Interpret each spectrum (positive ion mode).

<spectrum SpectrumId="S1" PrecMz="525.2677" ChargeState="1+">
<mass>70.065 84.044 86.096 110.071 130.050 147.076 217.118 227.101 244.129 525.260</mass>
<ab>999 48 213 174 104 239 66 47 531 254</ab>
<annotation>"C4H8N+" "C4H6NO+" "C5H12N+" "C5H8N3+" "C5H8NO3+" "C5H11N2O3+" "C9H17N2O4+" "" "C10H18N3O4+" ""</annotation>
</spectrum>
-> Likely formula C23H36N6O8 ([M+H]+, ion C23H37N6O8+). Elutes at 3.5 min.
Candidates for C23H36N6O8 [M+H]+, with the chance of each: CC(C)CC(NC(=O)CNC(=O)C1CCC(=O)N1)C(=O)N1CCCC1C(=O)NC(CCC(N)=O)C(=O)O (in silico) (0.09) | CCC(C)C(NC(=O)CNC(=O)C1CCC(=O)N1)C(=O)N1CCCC1C(=O)NC(CCC(N)=O)C(=O)O (in silico) (0.04) | other (0.87)

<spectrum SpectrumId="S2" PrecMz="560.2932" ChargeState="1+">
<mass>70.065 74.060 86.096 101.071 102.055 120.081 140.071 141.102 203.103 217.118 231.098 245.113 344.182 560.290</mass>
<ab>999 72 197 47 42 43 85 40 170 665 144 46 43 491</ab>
<annotation>"C4H8N+" "C3H8NO+" "C5H12N+" "C4H9N2O+" "C4H8NO2+" "C8H10N+" "C7H10NO2+" "C7H13N2O+" "C8H15N2O4+" "C9H17N2O4+" "C9H15N2O5+" "C10H17N2O5+" "C15H26N3O6+" "C24H42N5O10+ precursor"</annotation>
</spectrum>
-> Likely formula C24H41N5O10 ([M+H]+, ion C24H42N5O10+). Class: Polypeptides. Elutes at 3.5 min.
Candidates for C24H41N5O10 [M+H]+, with the chance of each: CCC(C)C(NC(=O)C(CCC(=O)O)NC(=O)C(N)C(C)O)C(=O)N1CCCC1C(=O)NC(C(=O)O)C(C)O (in silico) (0.20) | other (0.80)

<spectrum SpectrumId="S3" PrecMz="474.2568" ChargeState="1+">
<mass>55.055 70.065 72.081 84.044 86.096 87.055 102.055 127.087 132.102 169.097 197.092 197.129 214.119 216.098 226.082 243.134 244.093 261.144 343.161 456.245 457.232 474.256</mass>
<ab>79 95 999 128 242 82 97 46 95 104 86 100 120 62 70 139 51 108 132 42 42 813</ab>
<annotation>"C4H7+" "C4H8N+" "C4H10N+" "C4H6NO+" "C5H12N+" "C3H7N2O+" "C4H8NO2+" "C6H11N2O+" "C6H14NO2+" "C8H13N2O2+" "C9H13N2O3+" "C10H17N2O2+" "C9H16N3O3+" "C8H14N3O4+" "C9H12N3O4+" "C11H19N2O4+" "C9H14N3O5+" "C11H21N2O5+" "C14H23N4O6+" "C20H34N5O7+ loss of H2O" "" "C20H36N5O8+ precursor"</annotation>
</spectrum>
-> Likely formula C20H35N5O8 ([M+H]+, ion C20H36N5O8+). Elutes at 3.5 min.

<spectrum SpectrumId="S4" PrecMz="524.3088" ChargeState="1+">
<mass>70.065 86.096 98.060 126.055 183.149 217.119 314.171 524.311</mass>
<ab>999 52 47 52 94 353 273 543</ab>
<annotation>"C4H8N+" "C5H12N+" "C5H8NO+" "C6H8NO2+" "C10H19N2O+" "C9H17N2O4+" "C14H24N3O5+" "C25H42N5O7+ precursor"</annotation>
</spectrum>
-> Likely formula C25H41N5O7 ([M+H]+, ion C25H42N5O7+). Elutes at 3.6 min.
Candidates for C25H41N5O7 [M+H]+, with the chance of each: CCC(C)C(NC(=O)C1CCCN1)C(=O)N1CCCC1C(=O)N1CCCC1C(=O)NC(C(=O)O)C(C)O (in silico) (0.13) | other (0.87)

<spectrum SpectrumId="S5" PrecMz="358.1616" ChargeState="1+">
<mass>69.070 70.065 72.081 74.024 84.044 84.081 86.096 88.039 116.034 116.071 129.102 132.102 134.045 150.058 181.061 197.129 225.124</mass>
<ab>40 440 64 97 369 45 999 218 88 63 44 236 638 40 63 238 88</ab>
<annotation>"C5H9+" "C4H8N+" "C4H10N+" "C2H4NO2+" "C4H6NO+" "C5H10N+" "C5H12N+" "C3H6NO2+" "C4H6NO3+" "C5H10NO2+" "C6H13N2O+" "C6H14NO2+" "C4H8NO4+" "" "C8H9N2O3+" "C10H17N2O2+" "C11H17N2O3+"</annotation>
</spectrum>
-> Likely formula C15H23N3O7 ([M+H]+, ion C15H24N3O7+). Elutes at 3.6 min.

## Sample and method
Sample origin: Pseudomonas aeruginosa
Instrument: Q Exactive
Material: culture
Strain: isolate VVP3
Extract: ethanol
Medium: Lysogeny Broth (LB)
Health: cystic fibrosis clinical isolate
Data set: P aeruginosa specialized metabolome
